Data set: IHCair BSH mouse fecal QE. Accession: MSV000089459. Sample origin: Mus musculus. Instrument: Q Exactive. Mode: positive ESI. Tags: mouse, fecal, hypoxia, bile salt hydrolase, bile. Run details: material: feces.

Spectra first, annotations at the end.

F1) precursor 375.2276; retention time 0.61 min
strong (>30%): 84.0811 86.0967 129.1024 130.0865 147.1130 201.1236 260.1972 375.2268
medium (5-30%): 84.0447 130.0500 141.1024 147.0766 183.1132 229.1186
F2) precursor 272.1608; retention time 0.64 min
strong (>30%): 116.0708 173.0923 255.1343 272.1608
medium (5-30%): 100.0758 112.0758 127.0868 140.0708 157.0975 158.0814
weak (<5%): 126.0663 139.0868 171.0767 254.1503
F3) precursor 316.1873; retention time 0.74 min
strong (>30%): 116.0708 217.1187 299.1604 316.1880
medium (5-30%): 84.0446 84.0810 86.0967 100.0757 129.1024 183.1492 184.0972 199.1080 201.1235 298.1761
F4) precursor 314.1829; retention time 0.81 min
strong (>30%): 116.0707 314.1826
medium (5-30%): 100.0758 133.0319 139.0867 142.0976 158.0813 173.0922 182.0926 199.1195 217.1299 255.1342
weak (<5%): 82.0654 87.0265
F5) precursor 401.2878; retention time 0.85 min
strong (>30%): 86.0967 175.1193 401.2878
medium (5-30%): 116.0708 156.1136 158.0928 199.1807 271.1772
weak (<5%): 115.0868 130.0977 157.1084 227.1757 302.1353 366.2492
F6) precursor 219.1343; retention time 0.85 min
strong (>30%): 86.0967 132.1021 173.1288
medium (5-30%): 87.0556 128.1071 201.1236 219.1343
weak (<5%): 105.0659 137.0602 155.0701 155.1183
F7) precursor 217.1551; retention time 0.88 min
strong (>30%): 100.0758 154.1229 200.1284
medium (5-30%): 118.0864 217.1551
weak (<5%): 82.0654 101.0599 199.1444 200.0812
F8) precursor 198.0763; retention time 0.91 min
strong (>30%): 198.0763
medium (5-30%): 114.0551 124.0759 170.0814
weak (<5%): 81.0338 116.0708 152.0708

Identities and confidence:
F1 (375.2276): Formula only (level 4): C21H30N2O4, [M+H]+.
Annotated peaks: m/z 84.0447 C4H6NO+; m/z 84.0811 C5H10N+; m/z 86.0967 C5H12N+; m/z 129.1024 C6H13N2O+; m/z 130.0500 C5H8NO3+; m/z 130.0865 C6H12NO2+; m/z 141.1024 C7H13N2O+; m/z 147.0766 C5H11N2O3+; m/z 147.1130 C6H15N2O2+; m/z 183.1132 C9H15N2O2+; m/z 201.1236 C9H17N2O3+; m/z 229.1186 C10H17N2O4+; m/z 375.2268 C21H31N2O4+ (precursor)
F2 (272.1608): Likely formula C12H21N3O4 ([M+H]+, ion C12H22N3O4+). Likely class: Carboxylic acids and derivatives.
Annotated peaks: m/z 100.0758 C5H10NO+; m/z 112.0758 C6H10NO+; m/z 116.0708 C5H10NO2+; m/z 127.0868 C6H11N2O+; m/z 139.0868 C7H11N2O+; m/z 140.0708 C7H10NO2+; m/z 157.0975 C7H13N2O2+; m/z 158.0814 C7H12NO3+; m/z 173.0923 C7H13N2O3+ loss of C5H9NO; m/z 255.1343 C12H19N2O4+ loss of NH3; m/z 272.1608 C12H22N3O4+ (precursor)
F3 (316.1873): Likely formula C14H25N3O5 ([M+H]+, ion C14H26N3O5+).
Annotated peaks: m/z 84.0446 C4H6NO+; m/z 84.0810 C5H10N+; m/z 86.0967 C5H12N+; m/z 100.0757 C5H10NO+; m/z 116.0708 C5H10NO2+; m/z 129.1024 C6H13N2O+; m/z 183.1492 C10H19N2O+; m/z 184.0972 C9H14NO3+; m/z 199.1080 C9H15N2O3+; m/z 201.1235 C9H17N2O3+; m/z 217.1187 C9H17N2O4+ loss of C5H9NO; m/z 298.1761 C14H24N3O4+ loss of H2O; m/z 299.1604 C14H23N2O5+ loss of NH3; m/z 316.1880 C14H26N3O5+ (precursor)
F4 (314.1829): Likely formula C13H23N5O4 ([M+H]+, ion C13H24N5O4+). Likely class: Carboxylic acids and derivatives.
Ranked candidates for C13H23N5O4 [M+H]+: NC(N)=NCCCCC(=O)NCC(=O)N1CCCC1C(=O)O (in silico) (0.20); other (0.80)
Annotated peaks: m/z 82.0654 C5H8N+; m/z 100.0758 C5H10NO+; m/z 116.0707 C5H10NO2+; m/z 139.0867 C7H11N2O+; m/z 142.0976 C6H12N3O+; m/z 158.0813 C7H12NO3+; m/z 173.0922 C7H13N2O3+; m/z 182.0926 C8H12N3O2+; m/z 199.1195 C8H15N4O2+; m/z 217.1299 C8H17N4O3+ loss of C5H7NO; m/z 255.1342 C12H19N2O4+ loss of CH5N3; m/z 314.1826 C13H24N5O4+ (precursor)
F5 (401.2878): isoleucylleucylarginine, CCC(C)C(N)C(=O)NC(CC(C)C)C(=O)NC(CCCN=C(N)N)C(=O)O or a close isomer (C18H36N6O4, [M+H]+).
Ranked candidates for C18H36N6O4 [M+H]+: leucylleucylarginine, CC(C)CC(N)C(=O)NC(CC(C)C)C(=O)NC(CCCN=C(N)N)C(=O)O (0.30); isoleucylleucylarginine, CCC(C)C(N)C(=O)NC(CC(C)C)C(=O)NC(CCCN=C(N)N)C(=O)O (0.04); leucylisoleucylarginine, CCC(C)C(NC(=O)C(N)CC(C)C)C(=O)NC(CCCN=C(N)N)C(=O)O (0.03); other (0.63)
Annotated peaks: m/z 86.0967 C5H12N+; m/z 115.0868 C5H11N2O+; m/z 116.0708 C5H10NO2+; m/z 130.0977 C5H12N3O+; m/z 156.1136 C7H14N3O+; m/z 157.1084 C6H13N4O+; m/z 158.0928 C6H12N3O2+; m/z 175.1193 C6H15N4O2+; m/z 199.1807 C11H23N2O+; m/z 227.1757 C12H23N2O2+; m/z 271.1772 C12H23N4O3+; m/z 366.2492 C18H32N5O3+ loss of H2O + NH3; m/z 401.2878 C18H37N6O4+ (precursor)
F6 (219.1343): Level 2: Serylleucine | C9H18N2O4 | [M+H]+ | CC(C)CC(NC(=O)C(N)CO)C(=O)O Stereochemistry is not determined.
Annotated peaks: m/z 86.0967 C5H12N+; m/z 87.0556 C3H7N2O+; m/z 132.1021 C6H14NO2+ loss of C3H5NO2; m/z 155.1183 C8H15N2O+ loss of CH2O2 + H2O; m/z 173.1288 C8H17N2O2+ loss of CH2O2; m/z 201.1236 C9H17N2O3+ loss of H2O; m/z 219.1343 C9H19N2O4+ (precursor)
F7 (217.1551): Likely formula C10H20N2O3 ([M+H]+, ion C10H21N2O3+).
Ranked candidates for C10H20N2O3 [M+H]+: 2-(5-aminopentanoylamino)-3-methylbutanoic acid, CC(C)C(NC(=O)CCCCN)C(=O)O (0.15); other (0.85)
Annotated peaks: m/z 100.0758 C5H10NO+; m/z 118.0864 C5H12NO2+ loss of C5H9NO; m/z 154.1229 C9H16NO+ loss of CH5NO2; m/z 200.1284 C10H18NO3+ loss of NH3; m/z 217.1551 C10H21N2O3+ (precursor)
F8 (198.0763): Ion formula C9H12NO4+; adduct and structure open.
Annotated peaks: m/z 114.0551 C5H8NO2+ loss of C4H4O2; m/z 116.0708 C5H10NO2+ loss of C4H2O2; m/z 124.0759 C7H10NO+ loss of C2H2O3; m/z 152.0708 C8H10NO2+ loss of CH2O2; m/z 170.0814 C8H12NO3+ loss of CO; m/z 198.0763 C9H12NO4+ (precursor)
